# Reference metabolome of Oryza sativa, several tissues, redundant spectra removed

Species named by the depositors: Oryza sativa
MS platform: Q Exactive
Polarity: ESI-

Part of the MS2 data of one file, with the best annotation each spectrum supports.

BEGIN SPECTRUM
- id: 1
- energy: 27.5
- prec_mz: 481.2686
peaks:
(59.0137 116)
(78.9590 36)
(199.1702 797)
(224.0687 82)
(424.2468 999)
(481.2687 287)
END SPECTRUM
Unassigned.

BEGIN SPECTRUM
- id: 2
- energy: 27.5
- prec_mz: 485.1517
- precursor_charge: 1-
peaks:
(57.0345 150) = C3H5O-
(59.0138 337) = C2H3O2-
(71.0138 223) = C3H3O2-
(73.0294 78) = C3H5O2-
(83.0140 46) = C4H3O2-
(85.0292 25) = C4H5O2-
(87.0087 111) = C3H3O3-
(89.0244 407) = C3H5O3-
(99.0450 139) = C5H7O2-
(101.0244 289) = C4H5O3-
(113.0244 178) = C5H5O3-
(119.0348 139) = C4H7O4-
(125.0243 53) = C6H5O3-
(131.0347 25) = C5H7O4-
(143.0352 180) = C6H7O4-
(161.0454 69) = C6H9O5-
(179.0564 110) = C6H11O6-
(221.0682 15)
(323.0986 15)
(341.1088 357) = C12H21O11- (loss of C6H8O4)
(383.1211 79) = C14H23O12- (loss of C4H6O3)
(485.1520 999) = C18H29O15- precursor
END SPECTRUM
The ion is C18H29O15-.

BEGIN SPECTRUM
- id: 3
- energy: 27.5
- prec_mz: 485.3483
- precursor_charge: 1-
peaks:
(57.0345 27)
(59.0137 37)
(83.0502 75) = C5H7O-
(109.0657 21)
(111.0814 999) = C7H11O-
(173.0817 400) = C8H13O4-
(229.1080 155) = C11H17O5-
(247.1185 131) = C11H19O6-
(255.2328 825) = C16H31O2-
(485.3481 577) = C27H49O7- precursor
END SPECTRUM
The ion is C27H49O7-.

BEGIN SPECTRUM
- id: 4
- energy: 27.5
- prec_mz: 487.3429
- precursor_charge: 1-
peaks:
(133.0294 243) = C8H5O2-
(134.0372 199) = C8H6O2-•
(136.0158 8)
(147.0454 8)
(148.0528 64) = C9H8O2-•
(149.0607 139) = C9H9O2-
(160.0162 184)
(175.0398 381) = C10H7O3-
(177.0193 147) = C9H5O4-
(178.0270 8)
(179.0346 13)
(192.0434 8)
(193.0506 72) = C10H9O4-
(472.3191 288) = C29H44O5-•
(487.3426 999) = C30H47O5- precursor
END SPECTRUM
Ion C30H47O5-, likely [M-H]- of C30H48O5; structure open.

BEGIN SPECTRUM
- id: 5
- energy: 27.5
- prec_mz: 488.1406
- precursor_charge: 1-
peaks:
(102.0558 43) = C4H8NO2-
(106.0296 38)
(128.0352 42) = C5H6NO3-
(134.0247 142) = C7H4NO2-
(146.0457 178) = C5H8NO4-
(160.0403 32)
(162.0195 999)
(488.1412 118) = C20H26NO13- precursor
END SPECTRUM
Level 4: C20H26NO13-.

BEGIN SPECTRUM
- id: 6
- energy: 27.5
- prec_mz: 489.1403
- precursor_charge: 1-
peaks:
(59.0138 120) = C2H3O2-
(71.0137 40) = C3H3O2-
(72.0200 21)
(75.0087 130) = C2H3O3-
(79.0152 25)
(82.9433 23)
(84.9514 26)
(85.0295 168) = C4H5O2-
(87.0087 42) = C3H3O3-
(89.0245 32)
(99.0088 139) = C4H3O3-
(113.0243 192) = C5H5O3-
(117.0346 39)
(121.0293 895) = C7H5O2-
(249.0615 382) = C9H13O8-
(328.1823 26)
(371.0983 999) = C16H19O10- (loss of C8H6O)
(489.1410 412) = C24H25O11- precursor
END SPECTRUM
Ion C24H25O11-, likely [M-H]- of C24H26O11; structure open. Class: Organooxygen compounds.

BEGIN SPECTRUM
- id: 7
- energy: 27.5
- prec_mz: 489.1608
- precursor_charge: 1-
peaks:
(59.0137 54) = C2H3O2-
(71.0136 46) = C3H3O2-
(89.0243 60) = C3H5O3-
(101.0241 42) = C4H5O3-
(113.0242 20)
(119.0349 21)
(134.0372 234) = C8H6O2-•
(149.0605 64) = C9H9O2-
(151.0606 50) = C5H11O5-
(160.0164 309)
(175.0397 749) = C10H7O3-
(176.0478 17)
(178.0268 19)
(191.0709 76) = C11H11O3-
(193.0503 410) = C10H9O4-
(207.0661 22)
(235.0611 158) = C12H11O5-
(295.0814 28)
(489.1610 999) = C21H29O13- precursor
END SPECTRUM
The ion is C21H29O13-.

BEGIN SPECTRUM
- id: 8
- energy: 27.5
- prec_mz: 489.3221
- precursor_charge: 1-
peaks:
(85.0294 83) = C4H5O2-
(95.0500 74) = C6H7O-
(107.0503 63) = C7H7O-
(123.0451 102) = C7H7O2-
(125.0602 21)
(343.3011 155) = C24H39O- (loss of C5H6O5)
(355.2993 30)
(357.3163 183) = C25H41O- (loss of C4H4O5)
(361.3121 113) = C24H41O2- (loss of C5H4O4)
(371.2906 54)
(371.3324 47) = C26H43O- (loss of C3H2O5)
(373.3483 190) = C26H45O- (loss of C3O5)
(375.2888 29)
(383.3309 137) = C27H43O- (loss of C2H2O5)
(385.3106 35)
(399.3279 101) = C27H43O2- (loss of C2H2O4)
(401.3420 149) = C27H45O2- (loss of C2O4)
(409.3130 28)
(417.3379 26)
(427.3213 315) = C28H43O3- (loss of CH2O3)
(445.3325 999) = C28H45O4- (loss of CO2)
(489.3214 234) = C29H45O6- precursor
END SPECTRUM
Ion C29H45O6-, likely [M-H]- of C29H46O6; structure open.

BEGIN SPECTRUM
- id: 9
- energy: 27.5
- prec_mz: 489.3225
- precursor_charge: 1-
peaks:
(57.0344 35) = C3H5O-
(59.0138 12)
(62.0183 13)
(63.9772 11)
(68.9313 14)
(72.0571 13)
(95.9417 12)
(109.0659 440) = C7H9O-
(117.8674 15)
(165.1106 15)
(199.1718 17)
(373.3114 269) = C25H41O2- (loss of C4H4O4)
(385.3109 78) = C26H41O2- (loss of C3H4O4)
(401.3428 27) = C27H45O2- (loss of C2O4)
(427.3234 108) = C28H43O3- (loss of CH2O3)
(445.3331 310) = C28H45O4- (loss of CO2)
(489.3231 999) = C29H45O6- precursor
END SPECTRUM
Ion C29H45O6-, likely [M-H]- of C29H46O6; structure open.

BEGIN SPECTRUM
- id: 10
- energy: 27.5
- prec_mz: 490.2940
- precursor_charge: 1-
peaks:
(78.9590 110) = O3P-
(154.0276 48) = C3H9NO4P-
(210.0535 94) = C6H13NO5P-
(279.2330 999) = C18H31O2-
(490.2950 682) = C24H45NO7P- precursor
END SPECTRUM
Ion C24H45NO7P-, likely [M-H]- of C24H46NO7P; structure open. Class: Glycerophospholipids.
Candidates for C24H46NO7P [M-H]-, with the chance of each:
17% CCCCCC=CCC=CCCCCCCCC(=O)OCC(O)COP(=O)(O)OCCNC (in silico)
6% CCCCCC=CCC=CCCCCCCCC(=O)NCCCOP(=O)(O)OCC(O)CO
3% CCCCCC=CCC=CCCCCCCCC(=O)OC(CO)COP(=O)(O)OCCNC (in silico)
74% not listed

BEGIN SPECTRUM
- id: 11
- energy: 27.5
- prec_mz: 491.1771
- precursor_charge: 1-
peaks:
(52.9563 35)
(59.0138 999) = C2H3O2-
(71.0137 461) = C3H3O2-
(73.0294 164) = C3H5O2-
(83.0136 40) = C4H3O2-
(85.0294 183) = C4H5O2-
(87.0086 37)
(89.0244 315) = C3H5O3-
(97.0291 67) = C5H5O2-
(99.0088 41) = C4H3O3-
(101.0242 406) = C4H5O3-
(103.0401 202) = C4H7O3-
(108.0218 88)
(119.0355 60) = C4H7O4-
(125.0242 392) = C6H5O3-
(163.0618 268) = C6H11O5-
(247.0812 47)
(277.7440 39)
(307.1035 812) = C12H19O9- (loss of C9H12O4)
(323.0958 56)
(431.1565 261) = C19H27O11- (loss of C2H4O2)
END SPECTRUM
The ion is C21H31O13-.

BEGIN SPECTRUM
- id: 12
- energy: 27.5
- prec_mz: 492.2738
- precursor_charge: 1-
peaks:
(78.9590 153) = O3P-
(113.0970 35) = C7H13O-
(140.0119 88) = C2H7NO4P-
(152.9959 30) = C3H6O5P-
(195.1391 308) = C12H19O2-
(196.0378 174) = C5H11NO5P-
(214.0493 17)
(277.2174 254) = C18H29O2-
(295.2281 705) = C18H31O3- (loss of C5H12NO5P)
(492.2736 999) = C23H43NO8P- precursor
END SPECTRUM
The ion is C23H43NO8P-.

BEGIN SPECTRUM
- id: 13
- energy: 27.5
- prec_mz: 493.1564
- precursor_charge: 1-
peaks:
(59.0138 999) = C2H3O2-
(69.0345 52) = C4H5O-
(71.0137 731) = C3H3O2-
(73.0295 128) = C3H5O2-
(85.0294 178) = C4H5O2-
(87.0087 51) = C3H3O3-
(89.0243 858) = C3H5O3-
(97.0294 116) = C5H5O2-
(101.0243 609) = C4H5O3-
(113.0242 361) = C5H5O3-
(119.0345 272) = C4H7O4-
(125.0243 320) = C6H5O3-
(131.0348 61) = C5H7O4-
(143.0348 104) = C6H7O4-
(154.0271 174) = C7H6O4-•
(161.0456 111) = C6H9O5-
(169.0507 153) = C8H9O4-
(179.0562 181) = C6H11O6-
(221.0672 144) = C8H13O7-
(263.0764 56) = C10H15O8-
(323.0984 867) = C12H19O10- (loss of C8H10O4)
(493.1595 526) = C20H29O14- precursor
END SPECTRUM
Ion C20H29O14-, likely [M-H]- of C20H30O14; structure open.

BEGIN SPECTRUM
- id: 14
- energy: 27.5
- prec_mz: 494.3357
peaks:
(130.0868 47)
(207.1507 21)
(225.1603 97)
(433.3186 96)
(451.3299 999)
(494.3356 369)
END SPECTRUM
Unassigned.

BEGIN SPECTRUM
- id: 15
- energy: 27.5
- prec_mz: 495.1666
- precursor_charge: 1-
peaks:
(137.0245 50) = C7H5O3-
(151.0039 55)
(241.0506 102) = C14H9O4-
(253.0503 87) = C15H9O4-
(256.0741 180) = C15H12O4-•
(257.0461 90) = C14H9O5-
(259.0617 103) = C14H11O5-
(268.0735 188) = C16H12O4-•
(269.0457 123) = C15H9O5-
(271.0621 159) = C15H11O5-
(272.0692 91)
(284.0695 78)
(285.0406 59) = C15H9O6-
(405.0970 95) = C23H17O7- (loss of C4H10O2)
(417.0979 589) = C24H17O7- (loss of C3H10O2)
(420.1226 125) = C24H20O7-•
(432.1215 480) = C25H20O7-•
(435.1448 232) = C25H23O7- (loss of C2H4O2)
(447.1451 999) = C26H23O7- (loss of CH4O2)
(465.1550 367) = C26H25O8- (loss of CH2O)
(477.1563 148) = C27H25O8- (loss of H2O)
(495.1664 534) = C27H27O9- precursor
END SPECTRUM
The ion is C27H27O9-.

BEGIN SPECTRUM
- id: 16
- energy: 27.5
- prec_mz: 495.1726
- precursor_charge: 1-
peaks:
(57.0345 932) = C3H5O-
(59.0139 647) = C2H3O2-
(99.0452 743) = C5H7O2-
(101.0244 217) = C4H5O3-
(125.0244 185) = C6H5O3-
(161.0452 44) = C6H9O5-
(207.0874 274) = C8H15O6-
(249.0980 54) = C10H17O7-
(351.1301 662) = C14H23O10- (loss of C6H8O4)
(393.1406 143) = C16H25O11- (loss of C4H6O3)
(495.1726 999) = C20H31O14- precursor
END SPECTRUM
Ion C20H31O14-, likely [M-H]- of C20H32O14; structure open. Class: Saccharolipids.

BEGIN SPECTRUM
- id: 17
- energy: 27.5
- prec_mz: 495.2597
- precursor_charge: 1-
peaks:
(59.0137 259) = C2H3O2-
(71.0136 52) = C3H3O2-
(89.0242 44) = C3H5O3-
(101.0242 115) = C4H5O3-
(106.0405 22)
(121.0295 124) = C7H5O2-
(151.0050 22)
(285.1462 28)
(297.1859 29) = C20H25O2- (loss of C6H14O7)
(315.1957 49) = C20H27O3- (loss of C6H12O6)
(325.2926 24)
(333.2072 393) = C20H29O4- (loss of C6H10O5)
(414.9652 24)
(427.0522 27)
(495.2594 999) = C26H39O9- precursor
END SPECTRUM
Ion C26H39O9-, likely [M-H]- of C26H40O9; structure open.
Candidates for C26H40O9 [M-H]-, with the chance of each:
6% C=C1C2CC(OC3OC(CO)C(O)C(O)C3O)C3C4(C)CCCC(C)(C(=O)O)C4CCC3(C2)C1O (in silico)
4% C=C1C2CC(O)C3C4(C)CCCC(C)(C(=O)O)C4CCC3(C2)C1OC1OC(CO)C(O)C(O)C1O (in silico)
3% CC1(CCOC2OC(CO)C(O)C(O)C2O)C=C2C(=O)CC3C(C)(C(=O)O)CCCC3(C)C2CC1
87% not listed

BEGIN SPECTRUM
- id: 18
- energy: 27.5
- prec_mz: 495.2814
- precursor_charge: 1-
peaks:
(59.0139 166) = C2H3O2-
(71.0139 36)
(89.0242 54) = C3H5O3-
(101.0244 65) = C4H5O3-
(161.0451 22)
(199.1705 999) = C12H23O2-
(235.0825 24)
(253.0930 179) = C9H17O8-
(435.2612 146) = C21H39O9- (loss of C2H4O2)
END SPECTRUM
Tentative composition C23H43O11-.

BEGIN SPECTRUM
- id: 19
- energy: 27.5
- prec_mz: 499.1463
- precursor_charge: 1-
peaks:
(57.0345 836) = C3H5O-
(59.0138 854) = C2H3O2-
(71.0138 35)
(99.0451 999) = C5H7O2-
(101.0244 145) = C4H5O3-
(125.0244 387) = C6H5O3-
(143.0355 35)
(244.9286 23)
(274.0875 20)
(324.8376 22)
(353.1268 32)
(455.1578 79) = C21H27O11- (loss of CO2)
END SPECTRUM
Ion C22H27O13-, likely [M-H]- of C22H28O13; structure open.

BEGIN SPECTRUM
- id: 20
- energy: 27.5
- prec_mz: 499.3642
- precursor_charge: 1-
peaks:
(97.0658 95) = C6H9O-
(123.0817 44) = C8H11O-
(125.0972 999) = C8H13O-
(169.0867 37)
(187.0976 416) = C9H15O4-
(243.1239 92) = C12H19O5-
(255.2330 702) = C16H31O2-
(261.1344 127) = C12H21O6-
(499.3643 678) = C28H51O7- precursor
END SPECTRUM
The ion is C28H51O7-.

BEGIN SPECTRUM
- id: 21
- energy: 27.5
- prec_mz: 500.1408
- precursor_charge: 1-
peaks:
(59.0137 133) = C2H3O2-
(71.0137 75) = C3H3O2-
(73.0294 174) = C3H5O2-
(83.0136 35)
(89.0240 21)
(101.0242 161) = C4H5O3-
(113.0243 24)
(134.0246 89) = C7H4NO2-
(150.0558 24)
(160.0399 80) = C9H6NO2-
(162.0195 999)
(222.0406 117) = C10H8NO5-
(337.1135 62) = C13H21O10- (loss of C8H5NO3)
(500.1406 865) = C21H26NO13- precursor
END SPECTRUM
Level 4: C21H27NO13 | [M-H]-.

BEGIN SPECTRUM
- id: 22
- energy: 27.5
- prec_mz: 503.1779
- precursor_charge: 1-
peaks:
(59.0139 511) = C2H3O2-
(71.0138 406) = C3H3O2-
(83.0140 30)
(85.0294 70) = C4H5O2-
(89.0244 470) = C3H5O3-
(101.0244 388) = C4H5O3-
(113.0244 202) = C5H5O3-
(119.0354 221) = C4H7O4-
(119.0502 690) = C8H7O-
(125.0244 170) = C6H5O3-
(131.0352 66) = C5H7O4-
(143.0350 53) = C6H7O4-
(161.0457 67) = C6H9O5-
(179.0355 57) = C9H7O4-
(179.0562 133) = C6H11O6-
(190.0278 29)
(205.0508 104) = C11H9O4-
(221.0671 96) = C8H13O7-
(263.0769 27)
(323.0988 999) = C12H19O10- (loss of C10H12O3)
(443.1570 101) = C20H27O11- (loss of C2H4O2)
(503.1784 100) = C22H31O13- precursor
END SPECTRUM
The ion is C22H31O13-.

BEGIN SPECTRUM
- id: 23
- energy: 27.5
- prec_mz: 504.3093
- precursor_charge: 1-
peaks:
(78.9589 122) = O3P-
(152.9960 29)
(168.0430 45) = C4H11NO4P-
(224.0693 82) = C7H15NO5P-
(255.2324 44) = C16H31O2-
(279.2326 999) = C18H31O2-
(423.2521 35)
(504.3095 620) = C25H47NO7P- precursor
END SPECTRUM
Ion C25H47NO7P-, likely [M-H]- of C25H48NO7P; structure open.
Candidates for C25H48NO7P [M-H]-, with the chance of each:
13% CCCCCC=CCC=CCCCCCCCC(=O)OCC(O)COP(=O)(O)OCCN(C)C (in silico)
13% CCCCCC=CCC=CCCCCCCCC(=O)OC(CO)COP(=O)(O)OCCN(C)C
74% not listed

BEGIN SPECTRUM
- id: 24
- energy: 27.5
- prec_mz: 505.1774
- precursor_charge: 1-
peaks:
(59.0137 137) = C2H3O2-
(71.0136 214) = C3H3O2-
(72.9930 517) = C2HO3-
(73.0293 53) = C3H5O2-
(84.9799 29)
(85.0294 59) = C4H5O2-
(87.0088 27)
(88.9880 149) = C2HO4-
(89.0242 127) = C3H5O3-
(91.0035 999) = C2H3O4-
(99.0084 34)
(101.0242 270) = C4H5O3-
(113.0243 59) = C5H5O3-
(129.0197 29)
(161.0453 134) = C6H9O5-
(186.0218 42)
(227.9560 32)
(251.1135 249) = C10H19O7-
(413.1666 627) = C16H29O12- (loss of C2H4O4)
END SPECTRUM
Tentative composition C18H33O16-.

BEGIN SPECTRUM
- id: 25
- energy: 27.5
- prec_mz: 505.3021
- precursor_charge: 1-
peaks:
(59.0138 89) = C2H3O2-
(71.0137 79) = C3H3O2-
(72.9929 28)
(75.0086 102) = C2H3O3-
(85.0294 130) = C4H5O2-
(87.0085 32)
(89.0242 29)
(95.0137 38)
(99.0087 68) = C4H3O3-
(113.0243 137) = C5H5O3-
(117.0191 21)
(249.0614 78) = C9H13O8-
(255.2329 970) = C16H31O2-
(505.3022 999) = C25H45O10- precursor
END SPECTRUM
Ion C25H45O10-, likely [M-H]- of C25H46O10; structure open.
Candidates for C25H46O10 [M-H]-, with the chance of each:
9% CCCCCCCCCCCCCCCC(=O)OCC(O)COC1OC(C(=O)O)C(O)C(O)C1O (in silico)
5% CCCCCCCCCCCCCCCC(=O)OCC(CO)OC1OC(C(=O)O)C(O)C(O)C1O (in silico)
86% not listed
